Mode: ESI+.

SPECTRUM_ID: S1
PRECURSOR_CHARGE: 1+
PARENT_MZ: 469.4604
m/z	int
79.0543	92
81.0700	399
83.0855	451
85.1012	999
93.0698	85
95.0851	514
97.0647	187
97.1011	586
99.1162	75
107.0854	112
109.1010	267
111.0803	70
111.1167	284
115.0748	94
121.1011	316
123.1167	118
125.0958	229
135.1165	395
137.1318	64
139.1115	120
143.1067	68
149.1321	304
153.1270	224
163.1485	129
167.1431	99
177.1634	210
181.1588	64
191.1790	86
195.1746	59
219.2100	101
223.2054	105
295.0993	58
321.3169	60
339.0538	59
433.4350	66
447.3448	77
Best ion formula, uncertain: C30H61O3+. (p = 0.59). RT 495 s.
Structure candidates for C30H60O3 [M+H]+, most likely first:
- 0.08 methyl (5S)-5-hydroxynonacosanoate, CCCCCCCCCCCCCCCCCCCCCCCCC(O)CCCC(=O)OC
- 0.07 dodecyl 12-hydroxyoctadecanoate, CCCCCCCCCCCCOC(=O)CCCCCCCCCCC(O)CCCCCC
- 0.03 21-hydroxytriacontanoic acid, CCCCCCCCCC(O)CCCCCCCCCCCCCCCCCCCC(=O)O (in silico)
- 0.82 not listed
Assigned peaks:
- 223.2054: C15H27O+
- 219.2100: C16H27+
- 195.1746: C13H23O+
- 191.1790: C14H23+
- 181.1588: C12H21O+
- 177.1634: C13H21+
- 167.1431: C11H19O+
- 163.1485: C12H19+
- 153.1270: C10H17O+
- 149.1321: C11H17+
- 143.1067: C8H15O2+
- 139.1115: C9H15O+
- 137.1318: C10H17+
- 135.1165: C10H15+
- 125.0958: C8H13O+
- 123.1167: C9H15+
- 121.1011: C9H13+
- 115.0748: C6H11O2+
- 111.1167: C8H15+
- 111.0803: C7H11O+
- 109.1010: C8H13+
- 107.0854: C8H11+
- 99.1162: C7H15+
- 97.1011: C7H13+
- 97.0647: C6H9O+
- 95.0851: C7H11+
- 93.0698: C7H9+
- 85.1012: C6H13+
- 83.0855: C6H11+
- 81.0700: C6H9+
- 79.0543: C6H7+

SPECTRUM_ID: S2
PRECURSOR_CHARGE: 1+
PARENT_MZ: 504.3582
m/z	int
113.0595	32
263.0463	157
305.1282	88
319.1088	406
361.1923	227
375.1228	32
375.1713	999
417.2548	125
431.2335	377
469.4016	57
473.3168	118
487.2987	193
Not annotated. RT 440 s.

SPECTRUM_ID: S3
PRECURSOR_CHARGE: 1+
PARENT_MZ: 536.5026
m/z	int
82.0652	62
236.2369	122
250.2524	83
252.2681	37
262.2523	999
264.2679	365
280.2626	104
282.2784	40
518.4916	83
Cer 34:2;O2, C34H65NO3, [M+H]+; ceramide by its class-specific fragments. RT 483 s.
Assigned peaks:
- 518.4916: C34H64NO2+ (H2O lost)
- 280.2626: C18H34NO+
- 264.2679: C18H34N+
- 262.2523: C18H32N+
- 250.2524: C17H32N+
- 236.2369: C16H30N+
- 82.0652: C5H8N+

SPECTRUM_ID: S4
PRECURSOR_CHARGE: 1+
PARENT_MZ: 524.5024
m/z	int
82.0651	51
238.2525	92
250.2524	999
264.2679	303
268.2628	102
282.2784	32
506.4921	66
Fragments are those of a ceramide. Mass fits Cer 33:1;O2, C33H65NO3, as [M+H]+. RT 493 s.
Assigned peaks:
- 506.4921: C33H64NO2+ (H2O lost)
- 268.2628: C17H34NO+
- 264.2679: C18H34N+
- 250.2524: C17H32N+
- 238.2525: C16H32N+
- 82.0651: C5H8N+

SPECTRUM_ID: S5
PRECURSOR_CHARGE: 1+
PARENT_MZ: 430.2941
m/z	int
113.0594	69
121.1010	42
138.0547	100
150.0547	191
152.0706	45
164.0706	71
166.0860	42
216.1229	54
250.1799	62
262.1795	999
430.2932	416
Ion formula C26H40NO4+; adduct and structure open. (p = 1.00). RT 388 s.
Assigned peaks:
- 430.2932: precursor
- 262.1795: C16H24NO2+
- 250.1799: C15H24NO2+
- 216.1229: C10H18NO4+
- 166.0860: C9H12NO2+
- 164.0706: C9H10NO2+
- 152.0706: C8H10NO2+
- 150.0547: C8H8NO2+
- 138.0547: C7H8NO2+
- 121.1010: C9H13+
- 113.0594: C6H9O2+

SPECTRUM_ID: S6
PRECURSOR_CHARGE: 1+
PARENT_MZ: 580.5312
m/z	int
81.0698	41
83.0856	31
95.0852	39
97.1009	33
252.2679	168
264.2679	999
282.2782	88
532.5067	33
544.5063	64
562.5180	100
Ion C36H70NO4+, likely [M+H]+ of C36H69NO4; structure open. Class: Fatty Acyls. (p = 0.98). RT 462 s.
Assigned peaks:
- 562.5180: C36H68NO3+ (H2O lost)
- 544.5063: C36H66NO2+ (2 H2O lost)
- 282.2782: C18H36NO+
- 264.2679: C18H34N+
- 252.2679: C17H34N+
- 81.0698: C6H9+

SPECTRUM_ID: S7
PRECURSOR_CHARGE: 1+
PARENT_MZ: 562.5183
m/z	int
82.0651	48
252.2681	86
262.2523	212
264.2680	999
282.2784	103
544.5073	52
Level 3: Cer 18:1;O2/18:2 | C36H67NO3 | [M+H]+. RT 485 s.
Assigned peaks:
- 544.5073: C36H66NO2+ (H2O lost)
- 282.2784: C18H36NO+
- 264.2680: C18H34N+
- 262.2523: C18H32N+
- 252.2681: C17H34N+
- 82.0651: C5H8N+

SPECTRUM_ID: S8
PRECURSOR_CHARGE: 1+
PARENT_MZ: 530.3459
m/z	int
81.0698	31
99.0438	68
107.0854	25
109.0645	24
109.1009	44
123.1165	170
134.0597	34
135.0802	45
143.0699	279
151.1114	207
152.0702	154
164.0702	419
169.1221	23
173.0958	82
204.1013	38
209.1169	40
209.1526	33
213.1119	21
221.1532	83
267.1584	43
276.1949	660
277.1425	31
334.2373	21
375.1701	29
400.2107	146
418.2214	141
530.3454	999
Ion formula C31H48NO6+; adduct and structure open. (p = 0.94). RT 405 s.
Assigned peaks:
- 530.3454: precursor
- 418.2214: C23H32NO6+
- 400.2107: C23H30NO5+
- 277.1425: C16H21O4+
- 276.1949: C17H26NO2+
- 267.1584: C15H23O4+
- 221.1532: C14H21O2+
- 209.1526: C13H21O2+
- 209.1169: C12H17O3+
- 204.1013: C12H14NO2+
- 173.0958: C12H13O+
- 164.0702: C9H10NO2+
- 152.0702: C8H10NO2+
- 151.1114: C10H15O+
- 143.0699: C7H11O3+
- 135.0802: C9H11O+
- 134.0597: C8H8NO+
- 123.1165: C9H15+
- 109.1009: C8H13+
- 99.0438: C5H7O2+
- 81.0698: C6H9+

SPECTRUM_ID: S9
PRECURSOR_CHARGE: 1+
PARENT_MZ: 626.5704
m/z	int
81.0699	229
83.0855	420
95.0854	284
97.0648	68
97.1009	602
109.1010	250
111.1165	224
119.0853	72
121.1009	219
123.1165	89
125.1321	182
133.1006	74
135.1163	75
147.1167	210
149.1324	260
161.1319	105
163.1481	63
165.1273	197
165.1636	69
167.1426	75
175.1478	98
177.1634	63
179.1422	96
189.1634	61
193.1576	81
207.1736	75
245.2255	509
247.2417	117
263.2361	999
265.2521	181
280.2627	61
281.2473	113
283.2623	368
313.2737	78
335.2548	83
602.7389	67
Ion C38H76NO5+, likely [M+NH4]+ of C38H72O5; structure open. Class: Fatty Acyls. (p = 0.89). RT 474 s.
Assigned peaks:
- 313.2737: C19H37O3+
- 283.2623: C18H35O2+
- 281.2473: C18H33O2+
- 280.2627: C18H34NO+
- 265.2521: C18H33O+
- 263.2361: C18H31O+
- 247.2417: C18H31+
- 245.2255: C18H29+
- 207.1736: C14H23O+
- 193.1576: C13H21O+
- 189.1634: C14H21+
- 179.1422: C12H19O+
- 177.1634: C13H21+
- 175.1478: C13H19+
- 167.1426: C11H19O+
- 165.1636: C12H21+
- 165.1273: C11H17O+
- 163.1481: C12H19+
- 161.1319: C12H17+
- 149.1324: C11H17+
- 147.1167: C11H15+
- 135.1163: C10H15+
- 133.1006: C10H13+
- 125.1321: C9H17+
- 123.1165: C9H15+
- 121.1009: C9H13+
- 119.0853: C9H11+
- 111.1165: C8H15+
- 109.1010: C8H13+
- 97.1009: C7H13+
- 97.0648: C6H9O+
- 95.0854: C7H11+
- 83.0855: C6H11+
- 81.0699: C6H9+

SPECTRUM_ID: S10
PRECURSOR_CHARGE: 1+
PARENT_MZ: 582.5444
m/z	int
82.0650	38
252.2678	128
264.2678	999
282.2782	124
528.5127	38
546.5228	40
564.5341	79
Lipid Cer 36:1;O3 (C36H71NO4, [M+H]+); chains and positions are not fixed. (p = 0.94). RT 459 s.
Assigned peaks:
- 564.5341: C36H70NO3+ (H2O lost)
- 282.2782: C18H36NO+
- 264.2678: C18H34N+
- 252.2678: C17H34N+

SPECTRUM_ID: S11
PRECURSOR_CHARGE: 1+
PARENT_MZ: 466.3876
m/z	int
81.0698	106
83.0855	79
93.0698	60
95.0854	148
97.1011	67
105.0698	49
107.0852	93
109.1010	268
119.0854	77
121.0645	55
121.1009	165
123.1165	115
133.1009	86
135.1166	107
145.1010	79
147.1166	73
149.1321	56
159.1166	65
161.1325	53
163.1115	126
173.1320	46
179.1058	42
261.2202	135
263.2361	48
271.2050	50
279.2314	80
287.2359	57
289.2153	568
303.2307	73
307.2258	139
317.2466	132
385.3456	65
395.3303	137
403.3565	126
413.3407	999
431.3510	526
Ion C28H52NO4+, likely [M+NH4]+ of C28H48O4; structure open. (p = 0.98). RT 410 s.
Assigned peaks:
- 431.3510: C28H47O3+ (H2O + NH3 lost)
- 413.3407: C28H45O2+ (2 H2O + NH3 lost)
- 403.3565: C27H47O2+ (CH5NO2 lost)
- 395.3303: C28H43O+ (H9NO3 lost)
- 385.3456: C27H45O+ (CH7NO3 lost)
- 307.2258: C19H31O3+
- 279.2314: C18H31O2+
- 263.2361: C18H31O+
- 261.2202: C18H29O+
- 179.1058: C11H15O2+
- 173.1320: C13H17+
- 163.1115: C11H15O+
- 161.1325: C12H17+
- 159.1166: C12H15+
- 149.1321: C11H17+
- 147.1166: C11H15+
- 145.1010: C11H13+
- 135.1166: C10H15+
- 133.1009: C10H13+
- 123.1165: C9H15+
- 121.1009: C9H13+
- 121.0645: C8H9O+
- 119.0854: C9H11+
- 109.1010: C8H13+
- 107.0852: C8H11+
- 105.0698: C8H9+
- 97.1011: C7H13+
- 95.0854: C7H11+
- 93.0698: C7H9+
- 83.0855: C6H11+
- 81.0698: C6H9+

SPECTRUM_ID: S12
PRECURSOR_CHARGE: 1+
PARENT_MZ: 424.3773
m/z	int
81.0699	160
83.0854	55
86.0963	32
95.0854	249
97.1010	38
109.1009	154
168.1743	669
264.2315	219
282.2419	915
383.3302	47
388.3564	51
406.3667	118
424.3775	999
Ion formula C26H50NO3+; adduct and structure open. (p = 0.99). RT 473 s.
Assigned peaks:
- 424.3775: precursor
- 406.3667: C26H48NO2+ (H2O lost)
- 388.3564: C26H46NO+ (2 H2O lost)
- 282.2419: C17H32NO2+
- 264.2315: C17H30NO+
- 168.1743: C11H22N+
- 109.1009: C8H13+
- 97.1010: C7H13+
- 95.0854: C7H11+
- 83.0854: C6H11+
- 81.0699: C6H9+

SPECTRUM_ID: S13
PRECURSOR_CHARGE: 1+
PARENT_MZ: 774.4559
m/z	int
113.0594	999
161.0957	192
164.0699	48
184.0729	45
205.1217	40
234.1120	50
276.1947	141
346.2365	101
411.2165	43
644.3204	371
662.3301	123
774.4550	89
Unknown. RT 445 s.

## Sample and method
Organism or sample type: Homo sapiens
Instrument: Q Exactive
Study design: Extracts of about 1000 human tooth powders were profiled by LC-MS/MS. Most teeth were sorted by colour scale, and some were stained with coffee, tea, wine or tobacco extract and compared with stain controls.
Material: tooth powder
Clinical group: no disease reported
Extract: methanol-water (1:1)
Method: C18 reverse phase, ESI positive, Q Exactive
Dataset: phase2 1000 teeth
Accession: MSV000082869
